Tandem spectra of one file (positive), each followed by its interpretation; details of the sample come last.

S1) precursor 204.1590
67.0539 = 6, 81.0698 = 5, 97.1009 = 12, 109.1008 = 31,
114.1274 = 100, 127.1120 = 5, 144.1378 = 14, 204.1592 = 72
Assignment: Likely formula C10H21NO3 ([M+H]+, ion C10H22NO3+). tR 314 s.
Peak formulas, by exact mass: 67.0539 = C5H7+ loss of C5H15NO3; 81.0698 = C6H9+ loss of C4H13NO3; 97.1009 = C7H13+ loss of C3H9NO3; 109.1008 = C8H13+ loss of C2H9NO3; 114.1274 = C7H16N+ loss of C3H6O3; 127.1120 = C8H15O+ loss of C2H7NO2; 144.1378 = C8H18NO+ loss of C2H4O2; 204.1592 = C10H22NO3+ precursor
Structure candidates for C10H21NO3 [M+H]+, most likely first: CCCCCCC(N)C(O)C(=O)OC (in silico) 11%; none of these 89%

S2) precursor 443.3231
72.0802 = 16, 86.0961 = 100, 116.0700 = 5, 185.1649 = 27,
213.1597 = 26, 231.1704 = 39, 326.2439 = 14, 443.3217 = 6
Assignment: Likely formula C22H42N4O5 ([M+H]+, ion C22H43N4O5+). Class: Polypeptides. tR 369 s.
Peak formulas, by exact mass: 72.0802 = C4H10N+; 86.0961 = C5H12N+; 116.0700 = C5H10NO2+; 185.1649 = C10H21N2O+; 213.1597 = C11H21N2O2+; 231.1704 = C11H23N2O3+; 326.2439 = C17H32N3O3+ loss of C5H11NO2; 443.3217 = C22H43N4O5+ precursor
Structure candidates for C22H42N4O5 [M+H]+, most likely first: CC(C)CC(NC(=O)C(NC(=O)C(CC(C)C)NC(=O)C(N)C(C)C)C(C)C)C(=O)O 11%; none of these 89%

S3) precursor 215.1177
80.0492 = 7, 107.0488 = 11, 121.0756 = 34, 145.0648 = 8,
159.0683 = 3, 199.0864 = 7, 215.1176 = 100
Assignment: Likely formula C13H14N2O ([M+H]+, ion C13H15N2O+). tR 390 s.
Peak formulas, by exact mass: 80.0492 = C5H6N+ loss of C8H9NO; 107.0488 = C7H7O+ loss of C6H8N2; 121.0756 = C7H9N2+ loss of C6H6O; 145.0648 = C10H9O+ loss of C3H6N2; 199.0864 = C12H11N2O+ loss of CH4; 215.1176 = C13H15N2O+ precursor

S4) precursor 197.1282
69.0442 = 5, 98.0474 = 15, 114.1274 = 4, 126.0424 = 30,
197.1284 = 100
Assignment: Likely formula C10H16N2O2 ([M+H]+, ion C10H17N2O2+). tR 434 s.
Peak formulas, by exact mass: 69.0442 = C3H5N2+ loss of C7H12O2; 114.1274 = C7H16N+ loss of C3HNO2; 126.0424 = C5H6N2O2+•; 197.1284 = C10H17N2O2+ precursor

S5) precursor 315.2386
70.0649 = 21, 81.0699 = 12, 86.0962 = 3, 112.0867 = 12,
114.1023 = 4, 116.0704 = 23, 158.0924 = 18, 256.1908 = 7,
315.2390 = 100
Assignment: Likely formula C15H30N4O3 ([M+H]+, ion C15H31N4O3+). Class: Carboxylic acids and derivatives. tR 455 s.
Peak formulas, by exact mass: 70.0649 = C4H8N+; 81.0699 = C6H9+; 86.0962 = C5H12N+; 112.0867 = C5H10N3+; 114.1023 = C5H12N3+; 116.0704 = C5H10NO2+ loss of C10H21N3O; 158.0924 = C6H12N3O2+ loss of C9H19NO; 256.1908 = C14H26NO3+ loss of CH5N3; 315.2390 = C15H31N4O3+ precursor
Structure candidates for C15H30N4O3 [M+H]+, most likely first: 5-(diaminomethylideneamino)-2-(nonanoylamino)pentanoic acid, CCCCCCCCC(=O)NC(CCCNC(=N)N)C(=O)O (in silico) 10%; CC(C)CCCCCC(=O)NC(CCCNC(=N)N)C(=O)O (in silico) 6%; none of these 84%

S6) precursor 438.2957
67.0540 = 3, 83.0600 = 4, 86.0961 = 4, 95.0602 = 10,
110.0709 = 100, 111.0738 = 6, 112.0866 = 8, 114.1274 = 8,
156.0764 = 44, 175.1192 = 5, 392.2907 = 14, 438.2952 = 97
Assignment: Likely formula C23H39N3O5 ([M+H]+, ion C23H40N3O5+). tR 498 s.
Peak formulas, by exact mass: 83.0600 = C4H7N2+; 95.0602 = C5H7N2+; 110.0709 = C5H8N3+; 112.0866 = C5H10N3+; 114.1274 = C7H16N+; 156.0764 = C6H10N3O2+; 392.2907 = C22H38N3O3+ loss of CH2O2; 438.2952 = C23H40N3O5+ precursor
Structure candidates for C23H39N3O5 [M+H]+, most likely first: O=C(O)CCCCCCCCCCCCCCCC(=O)NC(Cc1cnc[nH]1)C(=O)O (in silico) 12%; CCCCCCCCOC(=O)CCCCCCCC(=O)NC(Cc1cnc[nH]1)C(=O)O (in silico) 4%; none of these 84%

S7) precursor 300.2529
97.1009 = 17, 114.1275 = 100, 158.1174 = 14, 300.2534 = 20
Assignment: Ion formula C17H34NO3+; adduct and structure open. tR 516 s.
Peak formulas, by exact mass: 97.1009 = C7H13+; 114.1275 = C7H16N+ loss of C10H18O3; 158.1174 = C8H16NO2+ loss of C9H18O; 300.2534 = C17H34NO3+ precursor

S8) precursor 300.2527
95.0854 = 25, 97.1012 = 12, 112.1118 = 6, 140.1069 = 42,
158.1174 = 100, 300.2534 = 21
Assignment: Likely formula C17H33NO3 ([M+H]+, ion C17H34NO3+). tR 538 s.
Peak formulas, by exact mass: 95.0854 = C7H11+; 97.1012 = C7H13+; 112.1118 = C7H14N+ loss of C10H20O3; 140.1069 = C8H14NO+ loss of C9H20O2; 158.1174 = C8H16NO2+ loss of C9H18O; 300.2534 = C17H34NO3+ precursor

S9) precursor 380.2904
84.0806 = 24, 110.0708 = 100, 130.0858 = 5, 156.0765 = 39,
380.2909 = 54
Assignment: Likely formula C21H37N3O3 ([M+H]+, ion C21H38N3O3+). Class: Carboxylic acids and derivatives. tR 706 s.
Peak formulas, by exact mass: 84.0806 = C5H10N+; 110.0708 = C5H8N3+; 130.0858 = C6H12NO2+; 156.0765 = C6H10N3O2+; 380.2909 = C21H38N3O3+ precursor

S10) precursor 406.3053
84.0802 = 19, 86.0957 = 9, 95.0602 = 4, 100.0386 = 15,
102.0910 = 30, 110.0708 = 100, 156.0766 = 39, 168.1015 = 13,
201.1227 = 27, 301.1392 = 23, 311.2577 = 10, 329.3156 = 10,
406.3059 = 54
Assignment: Likely formula C23H39N3O3 ([M+H]+, ion C23H40N3O3+). tR 732 s.
Peak formulas, by exact mass: 84.0802 = C5H10N+; 86.0957 = C5H12N+; 95.0602 = C5H7N2+; 100.0386 = C4H6NO2+; 102.0910 = C5H12NO+; 110.0708 = C5H8N3+; 156.0766 = C6H10N3O2+; 168.1015 = C9H14NO2+; 201.1227 = C9H17N2O3+; 311.2577 = C19H35O3+ loss of C4H5N3; 406.3059 = C23H40N3O3+ precursor
Structure candidates for C23H39N3O3 [M+H]+, most likely first: CCCCCCC=CCCCCCCCCC(=O)NC(Cc1ncc[nH]1)C(=O)O 17%; none of these 83%

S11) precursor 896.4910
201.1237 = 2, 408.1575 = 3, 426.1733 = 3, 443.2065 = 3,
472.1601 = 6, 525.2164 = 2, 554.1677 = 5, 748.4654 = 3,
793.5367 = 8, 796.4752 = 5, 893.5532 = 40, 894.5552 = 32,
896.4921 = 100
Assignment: No annotation. tR 779 s.

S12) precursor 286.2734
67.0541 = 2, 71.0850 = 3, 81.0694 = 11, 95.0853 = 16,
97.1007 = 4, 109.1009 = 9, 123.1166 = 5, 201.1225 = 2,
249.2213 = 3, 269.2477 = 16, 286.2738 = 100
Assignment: Ion formula C17H36NO2+; adduct and structure open. tR 818 s.
Peak formulas, by exact mass: 67.0541 = C5H7+; 71.0850 = C5H11+; 81.0694 = C6H9+; 95.0853 = C7H11+ loss of C10H25NO2; 97.1007 = C7H13+ loss of C10H23NO2; 109.1009 = C8H13+ loss of C9H23NO2; 123.1166 = C9H15+ loss of C8H21NO2; 269.2477 = C17H33O2+ loss of NH3; 286.2738 = C17H36NO2+ precursor

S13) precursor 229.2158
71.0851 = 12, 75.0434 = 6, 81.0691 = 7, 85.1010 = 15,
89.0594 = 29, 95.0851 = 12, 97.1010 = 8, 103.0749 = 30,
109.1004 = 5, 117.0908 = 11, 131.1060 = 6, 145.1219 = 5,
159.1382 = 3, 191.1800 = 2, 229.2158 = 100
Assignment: Likely formula C14H28O2 ([M+H]+, ion C14H29O2+). tR 914 s.
Peak formulas, by exact mass: 71.0851 = C5H11+ loss of C9H18O2; 75.0434 = C3H7O2+ loss of C11H22; 81.0691 = C6H9+ loss of C8H20O2; 85.1010 = C6H13+ loss of C8H16O2; 95.0851 = C7H11+ loss of C7H18O2; 97.1010 = C7H13+ loss of C7H16O2; 103.0749 = C5H11O2+ loss of C9H18; 109.1004 = C8H13+ loss of C6H16O2; 117.0908 = C6H13O2+ loss of C8H16; 131.1060 = C7H15O2+ loss of C7H14; 145.1219 = C8H17O2+ loss of C6H12; 159.1382 = C9H19O2+ loss of C5H10; 229.2158 = C14H29O2+ precursor
Structure candidates for C14H28O2 [M+H]+, most likely first: Ethyl dodecanoate, CCCCCCCCCCCC(=O)OCC 8%; Myristic acid, CCCCCCCCCCCCCC(=O)O 7%; none of these 85%

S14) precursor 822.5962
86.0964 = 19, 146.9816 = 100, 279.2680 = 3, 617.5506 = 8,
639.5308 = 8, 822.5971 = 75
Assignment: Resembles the [M+Na]+ spectrum of PC 36:2 (m/z 808.5827); the precursor differs by +CH2. Likely C45H86NO8P, observed as [M+Na]+. The scaffold is a hypothesis. tR 942 s.
Peak formulas, by exact mass: 86.0964 = C5H12N+; 146.9816 = C2H5NaO4P+; 279.2680 = C19H35O+; 822.5971 = C45H86NNaO8P+ precursor

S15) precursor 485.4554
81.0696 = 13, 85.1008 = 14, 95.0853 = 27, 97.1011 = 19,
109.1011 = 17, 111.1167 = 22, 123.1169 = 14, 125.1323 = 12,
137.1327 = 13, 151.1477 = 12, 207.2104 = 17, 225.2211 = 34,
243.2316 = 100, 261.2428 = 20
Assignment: Ion formula C30H61O4+; adduct and structure open. tR 953 s.
Peak formulas, by exact mass: 81.0696 = C6H9+; 85.1008 = C6H13+; 95.0853 = C7H11+; 97.1011 = C7H13+; 109.1011 = C8H13+; 111.1167 = C8H15+; 123.1169 = C9H15+; 125.1323 = C9H17+; 137.1327 = C10H17+; 151.1477 = C11H19+; 207.2104 = C15H27+; 225.2211 = C15H29O+; 243.2316 = C15H31O2+; 261.2428 = C15H33O3+

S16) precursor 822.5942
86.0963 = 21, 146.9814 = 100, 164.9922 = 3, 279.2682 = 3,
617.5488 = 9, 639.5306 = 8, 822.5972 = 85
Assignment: Unknown. tR 960 s.

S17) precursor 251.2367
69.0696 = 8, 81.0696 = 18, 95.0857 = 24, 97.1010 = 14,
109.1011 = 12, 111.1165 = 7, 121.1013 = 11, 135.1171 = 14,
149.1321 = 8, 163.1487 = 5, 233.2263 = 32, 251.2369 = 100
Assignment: Ion formula C17H31O+; adduct and structure open. tR 968 s.
Peak formulas, by exact mass: 69.0696 = C5H9+ loss of C12H22O; 81.0696 = C6H9+ loss of C11H22O; 95.0857 = C7H11+ loss of C10H20O; 97.1010 = C7H13+ loss of C10H18O; 109.1011 = C8H13+ loss of C9H18O; 111.1165 = C8H15+ loss of C9H16O; 121.1013 = C9H13+ loss of C8H18O; 135.1171 = C10H15+ loss of C7H16O; 149.1321 = C11H17+ loss of C6H14O; 163.1487 = C12H19+ loss of C5H12O; 233.2263 = C17H29+ loss of H2O; 251.2369 = C17H31O+ precursor

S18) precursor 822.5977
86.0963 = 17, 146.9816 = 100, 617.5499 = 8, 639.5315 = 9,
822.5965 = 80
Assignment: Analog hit: PC 36:2 | [M+Na]+ | delta +14.0157 | +CH2. So [M+Na]+ of C45H86NO8P. Likely change: one more CH2 (methylated form or homolog). The link is tentative. tR 1023 s.
Peak formulas, by exact mass: 86.0963 = C5H12N+; 146.9816 = C2H5NaO4P+; 822.5965 = C45H86NNaO8P+ precursor

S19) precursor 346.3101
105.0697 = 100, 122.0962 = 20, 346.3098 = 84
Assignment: Likely formula C23H39NO ([M+H]+, ion C23H40NO+). Class: Fatty Acyls. tR 1029 s.
Peak formulas, by exact mass: 105.0697 = C8H9+; 122.0962 = C8H12N+; 346.3098 = C23H40NO+ precursor

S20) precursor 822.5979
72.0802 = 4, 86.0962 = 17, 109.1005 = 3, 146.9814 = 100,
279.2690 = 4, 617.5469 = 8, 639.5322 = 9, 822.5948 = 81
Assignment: Unassigned. tR 1039 s.

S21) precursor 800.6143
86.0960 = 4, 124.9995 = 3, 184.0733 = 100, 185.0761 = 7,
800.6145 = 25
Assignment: Likely formula C45H86NO8P ([M+H]+, ion C45H87NO8P+). tR 1046 s.
Peak formulas, by exact mass: 184.0733 = C5H15NO4P+; 800.6145 = C45H87NO8P+ precursor

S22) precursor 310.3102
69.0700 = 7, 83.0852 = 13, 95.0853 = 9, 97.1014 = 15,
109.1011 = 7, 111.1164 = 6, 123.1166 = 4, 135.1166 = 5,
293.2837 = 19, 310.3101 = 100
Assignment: Ion formula C20H40NO+; adduct and structure open. tR 1046 s.
Peak formulas, by exact mass: 69.0700 = C5H9+; 83.0852 = C6H11+; 95.0853 = C7H11+; 97.1014 = C7H13+; 109.1011 = C8H13+; 111.1164 = C8H15+ loss of C12H25NO; 123.1166 = C9H15+ loss of C11H25NO; 135.1166 = C10H15+ loss of C10H25NO; 293.2837 = C20H37O+ loss of NH3; 310.3101 = C20H40NO+ precursor

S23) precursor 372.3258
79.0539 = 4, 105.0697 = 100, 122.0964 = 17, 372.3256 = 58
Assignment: Likely formula C25H41NO ([M+H]+, ion C25H42NO+). tR 1050 s.
Peak formulas, by exact mass: 105.0697 = C8H9+; 122.0964 = C8H12N+; 372.3256 = C25H42NO+ precursor

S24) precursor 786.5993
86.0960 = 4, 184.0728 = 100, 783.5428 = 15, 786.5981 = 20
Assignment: Ion formula C44H85NO8P+; adduct and structure open. Class: Glycerophospholipids. tR 1351 s.
Peak formulas, by exact mass: 86.0960 = C5H12N+; 184.0728 = C5H15NO4P+; 786.5981 = C44H85NO8P+ precursor

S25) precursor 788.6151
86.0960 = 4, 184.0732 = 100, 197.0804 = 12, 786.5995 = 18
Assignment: Likely formula C44H86NO8P ([M+H]+, ion C44H87NO8P+). tR 1383 s.
Peak formulas, by exact mass: 184.0732 = C5H15NO4P+; 197.0804 = C10H13O4+

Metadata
Organism: Pleionea
Instrument: impact II
Strain: Cn-H1-48
Extract: Wet
Medium: agar
Title: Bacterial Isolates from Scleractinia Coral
